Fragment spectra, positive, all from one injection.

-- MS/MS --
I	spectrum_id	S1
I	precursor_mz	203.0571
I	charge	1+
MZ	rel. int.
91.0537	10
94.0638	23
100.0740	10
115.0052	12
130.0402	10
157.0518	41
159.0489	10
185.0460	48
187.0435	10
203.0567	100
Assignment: C8H12ClN2O2+; most likely C8H11ClN2O2 as [M+H]+. No structure assigned. Confidence 0.95. RT = 175 s.
Ranked candidates for C8H11ClN2O2 [M+H]+: 2-butyl-5-chloro-1H-imidazole-4-carboxylic acid, CCCCc1nc(C(=O)O)c(Cl)[nH]1 (41%); something else (59%)
Peak assignments: 91.0537 C7H7+ (loss of CH5ClN2O2); 94.0638 C6H8N+ (loss of C2H4ClNO2); 100.0740 C5H10NO+ (loss of C3H2ClNO); 115.0052 C4H4ClN2+ (loss of C4H8O2); 130.0402 C6H9ClN+ (loss of C2H3NO2); 157.0518 C7H10ClN2+ (loss of CH2O2); 185.0460 C8H10ClN2O+ (loss of H2O); 203.0567 C8H12ClN2O2+ (precursor)

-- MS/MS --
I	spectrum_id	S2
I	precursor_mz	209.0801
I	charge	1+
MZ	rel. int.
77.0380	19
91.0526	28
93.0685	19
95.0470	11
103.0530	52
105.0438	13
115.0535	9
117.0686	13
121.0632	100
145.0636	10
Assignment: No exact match. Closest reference: N-acetylphenylalanine, CC(=O)NC(Cc1ccccc1)C(=O)O ([M+H]+ 208.0968), shifted by +0.9840 (+O -HN). (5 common, 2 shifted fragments) So [M+H]+ of C11H12O4. The formula is firmer than the structure. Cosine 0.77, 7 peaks. RT = 199 s.
Peak assignments: 77.0380 C6H5+ (loss of C5H8O4); 91.0526 C7H7+ (loss of C4H6O4); 93.0685 C7H9+ (loss of C4H4O4); 103.0530 C8H7+ (loss of C3H6O4); 121.0632 C8H9O+ (loss of C3H4O3)

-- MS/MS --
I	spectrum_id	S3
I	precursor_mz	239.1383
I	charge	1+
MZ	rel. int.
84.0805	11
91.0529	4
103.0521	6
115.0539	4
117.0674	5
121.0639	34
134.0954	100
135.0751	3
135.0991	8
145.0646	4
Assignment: C12H19N2O3+; most likely C12H18N2O3 as [M+H]+. No structure assigned. Likely class: Carboxylic acids and derivatives. Confidence 0.92. RT = 199 s.
Ranked candidates for C12H18N2O3 [M+H]+: CC(=O)NC(CCCCn1cccc1)C(=O)O (in silico) (21%); something else (79%)
Peak assignments: 84.0805 C5H10N+ (loss of C7H9NO3); 121.0639 C8H9O+ (loss of C4H10N2O2); 134.0954 C9H12N+ (loss of C3H7NO3); 145.0646 C10H9O+ (loss of C2H10N2O2)

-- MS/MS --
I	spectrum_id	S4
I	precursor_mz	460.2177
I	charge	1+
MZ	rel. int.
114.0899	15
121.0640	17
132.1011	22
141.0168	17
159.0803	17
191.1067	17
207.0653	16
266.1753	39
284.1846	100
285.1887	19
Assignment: C21H34NO10+; most likely C21H33NO10 as [M+H]+. No structure assigned. Likely class: Organooxygen compounds. Confidence 0.91. RT = 201 s.
Peak assignments: 114.0899 C6H12NO+; 121.0640 C8H9O+; 132.1011 C6H14NO2+; 141.0168 C6H5O4+; 159.0803 C11H11O+; 207.0653 C14H9NO+•; 284.1846 C15H26NO4+ (loss of C6H8O6)

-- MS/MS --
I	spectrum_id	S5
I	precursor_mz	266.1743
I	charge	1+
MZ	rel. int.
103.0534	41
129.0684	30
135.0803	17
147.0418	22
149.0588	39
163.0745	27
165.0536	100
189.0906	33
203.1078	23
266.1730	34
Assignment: The ion is C15H24NO3+. Confidence 1.00. RT = 208 s.
Peak assignments: 103.0534 C8H7+ (loss of C7H17NO3); 129.0684 C10H9+ (loss of C5H15NO3); 135.0803 C9H11O+ (loss of C6H13NO2); 149.0588 C9H9O2+ (loss of C6H15NO); 163.0745 C10H11O2+ (loss of C5H13NO); 165.0536 C9H9O3+ (loss of C6H15N); 189.0906 C12H13O2+ (loss of C3H11NO); 266.1730 C15H24NO3+ (precursor)

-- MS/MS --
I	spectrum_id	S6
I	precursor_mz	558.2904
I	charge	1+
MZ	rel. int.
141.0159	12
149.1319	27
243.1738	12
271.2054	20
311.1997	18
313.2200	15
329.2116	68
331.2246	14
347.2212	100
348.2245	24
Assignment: The ion is C27H44NO11+. Likely class: Steroids and steroid derivatives. Confidence 0.97. RT = 238 s.
Peak assignments: 149.1319 C11H17+; 243.1738 C17H23O+; 271.2054 C19H27O+; 329.2116 C24H27N+•; 331.2246 C21H31O3+

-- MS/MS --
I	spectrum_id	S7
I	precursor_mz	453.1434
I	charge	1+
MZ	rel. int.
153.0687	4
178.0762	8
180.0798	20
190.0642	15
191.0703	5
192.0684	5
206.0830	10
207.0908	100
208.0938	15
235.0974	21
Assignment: The ion is C22H22ClN6O3+. Confidence 0.93. RT = 245 s.
Peak assignments: 180.0798 C13H10N+; 190.0642 C14H8N+

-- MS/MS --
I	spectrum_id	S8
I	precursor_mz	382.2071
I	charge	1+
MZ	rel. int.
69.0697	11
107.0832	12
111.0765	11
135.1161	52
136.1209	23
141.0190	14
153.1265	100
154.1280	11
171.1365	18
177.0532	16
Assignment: C16H32NO9+; most likely C16H28O9 as [M+NH4]+. No structure assigned. Confidence 0.97. RT = 254 s.
Peak assignments: 69.0697 C5H9+; 135.1161 C10H15+; 153.1265 C10H17O+; 171.1365 C10H19O2+; 177.0532 C10H9O3+

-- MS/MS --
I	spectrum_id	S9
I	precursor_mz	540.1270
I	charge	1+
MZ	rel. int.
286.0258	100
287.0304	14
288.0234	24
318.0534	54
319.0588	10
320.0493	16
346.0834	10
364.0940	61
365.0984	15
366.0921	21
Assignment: C24H27ClNO11+; most likely C24H26ClNO11 as [M+H]+. No structure assigned. Confidence 0.96. RT = 259 s.
Ranked candidates for C24H26ClNO11 [M+H]+: CCOC(=O)c1c(COC2OC(C(=O)O)C(O)C(O)C2O)nc(C)c(C(=O)OC)c1-c1ccccc1Cl (in silico) (17%); something else (83%)
Peak assignments: 288.0234 C11H11ClNO6+; 318.0534 C12H14O10+•; 320.0493 C12H15ClNO7+; 346.0834 C18H17ClNO4+ (loss of C6H10O7); 364.0940 C18H19ClNO5+ (loss of C6H8O6); 366.0921 C14H21ClNO8+ (loss of C10H6O3)

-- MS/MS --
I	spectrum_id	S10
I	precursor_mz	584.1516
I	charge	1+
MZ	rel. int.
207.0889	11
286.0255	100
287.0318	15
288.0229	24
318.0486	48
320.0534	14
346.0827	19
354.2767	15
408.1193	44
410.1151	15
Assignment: C26H31ClNO12+; most likely C26H30ClNO12 as [M+H]+. No structure assigned. Likely class: Organooxygen compounds. Confidence 0.95. RT = 265 s.
Ranked candidates for C26H30ClNO12 [M+H]+: CCOC(=O)c1c(COCCOC2OC(C(=O)O)C(O)C(O)C2O)nc(C)c(C(=O)OC)c1-c1ccccc1Cl (in silico) (11%); something else (89%)
Peak assignments: 207.0889 C11H13NO3+•; 318.0486 C16H13ClNO4+; 346.0827 C18H17ClNO4+; 408.1193 C20H23ClNO6+ (loss of C6H8O6)

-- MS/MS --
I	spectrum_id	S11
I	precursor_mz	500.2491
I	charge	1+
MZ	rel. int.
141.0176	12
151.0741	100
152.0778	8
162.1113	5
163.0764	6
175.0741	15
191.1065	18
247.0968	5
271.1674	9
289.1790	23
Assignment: C24H38NO10+; most likely C24H34O10 as [M+NH4]+. No structure assigned. Confidence 0.97. RT = 269 s.
Peak assignments: 141.0176 C6H5O4+; 151.0741 C9H11O2+; 162.1113 C7H16NO3+; 175.0741 C11H11O2+; 191.1065 C12H15O2+; 271.1674 C18H23O2+; 289.1790 C18H25O3+

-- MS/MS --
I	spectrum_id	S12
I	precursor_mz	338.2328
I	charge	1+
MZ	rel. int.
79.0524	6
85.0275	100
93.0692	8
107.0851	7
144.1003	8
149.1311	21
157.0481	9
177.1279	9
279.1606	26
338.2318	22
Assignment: The ion is C19H32NO4+. Likely class: Fatty Acyls. Confidence 1.00. RT = 270 s.
Peak assignments: 85.0275 C4H5O2+; 93.0692 C7H9+; 107.0851 C8H11+; 144.1003 C7H14NO2+ (loss of C12H18O2); 149.1311 C11H17+ (loss of C8H15NO4); 157.0481 C7H9O4+ (loss of C12H23N); 338.2318 C19H32NO4+ (precursor)

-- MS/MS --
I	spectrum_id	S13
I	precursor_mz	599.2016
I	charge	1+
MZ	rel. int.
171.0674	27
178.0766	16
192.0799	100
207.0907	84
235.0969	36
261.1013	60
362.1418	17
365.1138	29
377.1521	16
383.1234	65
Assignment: C28H32ClN6O7+; most likely C28H31ClN6O7 as [M+H]+. No structure assigned. Likely class: Benzene and substituted derivatives. Confidence 0.95. RT = 272 s.
Ranked candidates for C28H31ClN6O7 [M+H]+: losartan n2-glucuronide, CCCCc1nc(Cl)c(CO)n1Cc1ccc(-c2ccccc2-c2nnn(C3OC(C(=O)O)C(O)C(O)C3O)n2)cc1 (41%); CCCCc1nc(Cl)c(CO)n1Cc1ccc(-c2ccccc2-c2nnnn2C2OC(C(=O)O)C(O)C(O)C2O)cc1 (27%); CCCCc1nc(Cl)c(COC2OC(C(=O)O)C(O)C(O)C2O)n1Cc1ccc(-c2ccccc2-c2nn[nH]n2)cc1 (3%); something else (29%)
Peak assignments: 171.0674 C8H12ClN2+; 178.0766 C14H10+•; 192.0799 C14H10N+

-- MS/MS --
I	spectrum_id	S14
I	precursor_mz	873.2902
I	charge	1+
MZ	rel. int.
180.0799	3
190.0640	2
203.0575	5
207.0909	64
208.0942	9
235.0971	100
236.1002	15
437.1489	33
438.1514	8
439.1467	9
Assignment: The ion is C44H43Cl2N12O4+. Confidence 0.99. RT = 306 s.
Ranked candidates for C22H21ClN6O2 [2M+H]+: Losartan carboxylic acid, CCCCc1nc(Cl)c(C(=O)O)n1Cc1ccc(-c2ccccc2-c2nn[nH]n2)cc1 (30%); something else (70%)

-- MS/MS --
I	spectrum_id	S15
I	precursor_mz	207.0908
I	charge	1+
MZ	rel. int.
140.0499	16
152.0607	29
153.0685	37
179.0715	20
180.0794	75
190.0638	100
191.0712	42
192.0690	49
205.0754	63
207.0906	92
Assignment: The ion is C14H11N2+. Confidence 1.00. RT = 306 s.
Peak assignments: 152.0607 C12H8+•; 153.0685 C12H9+ (loss of C2H2N2); 179.0715 C13H9N+•; 180.0794 C13H10N+ (loss of HCN); 190.0638 C14H8N+ (loss of NH3); 191.0712 C14H9N+•; 207.0906 C14H11N2+ (precursor)

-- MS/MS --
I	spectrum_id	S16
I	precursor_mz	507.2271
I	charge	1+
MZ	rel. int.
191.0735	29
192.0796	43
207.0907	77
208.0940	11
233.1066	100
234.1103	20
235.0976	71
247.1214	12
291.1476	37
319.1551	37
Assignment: C27H32ClN6O2+; most likely C27H31ClN6O2 as [M+H]+. No structure assigned. Confidence 0.97. RT = 346 s.
Peak assignments: 192.0796 C14H10N+

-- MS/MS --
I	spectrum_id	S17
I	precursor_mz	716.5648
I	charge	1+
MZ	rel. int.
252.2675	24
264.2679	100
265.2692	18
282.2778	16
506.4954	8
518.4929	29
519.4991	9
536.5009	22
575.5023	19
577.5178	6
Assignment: C40H78NO9+; most likely C40H77NO9 as [M+H]+. No structure assigned. Likely class: Sphingolipids. Confidence 0.98. RT = 572 s.
Peak assignments: 252.2675 C17H34N+; 264.2679 C18H34N+; 282.2778 C18H36NO+; 518.4929 C34H64NO2+ (loss of C6H14O7); 536.5009 C34H66NO3+ (loss of C6H12O6); 575.5023 C37H67O4+ (loss of C3H11NO5); 577.5178 C37H69O4+ (loss of C3H9NO5)

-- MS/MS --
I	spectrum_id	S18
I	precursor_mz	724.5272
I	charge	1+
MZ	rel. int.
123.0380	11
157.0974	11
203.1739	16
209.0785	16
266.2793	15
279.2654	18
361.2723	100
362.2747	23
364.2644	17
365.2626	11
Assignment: The ion is C41H75NO7P+. Likely class: Glycerophospholipids. Confidence 0.99. RT = 575 s.
Peak assignments: 209.0785 C11H13O4+; 279.2654 C19H35O+; 361.2723 C23H37O3+

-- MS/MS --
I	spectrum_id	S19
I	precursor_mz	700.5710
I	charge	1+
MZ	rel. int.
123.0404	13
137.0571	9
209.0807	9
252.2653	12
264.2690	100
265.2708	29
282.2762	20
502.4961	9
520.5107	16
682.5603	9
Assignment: [M+H]+ of HexCer 18:1;O2/16:0, C40H77NO8 (rule-based lipid annotation). RT = 584 s.
Peak assignments: 209.0807 C11H13O4+; 252.2653 C17H34N+; 282.2762 C18H36NO+; 502.4961 C34H64NO+ (loss of C6H14O7); 682.5603 C40H76NO7+ (loss of H2O)

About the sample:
Organism: Homo sapiens
Instrument: maXis
Run details: treatment: shipping simulation; material: urine
Data set: Urine Storage Study 5.16.22
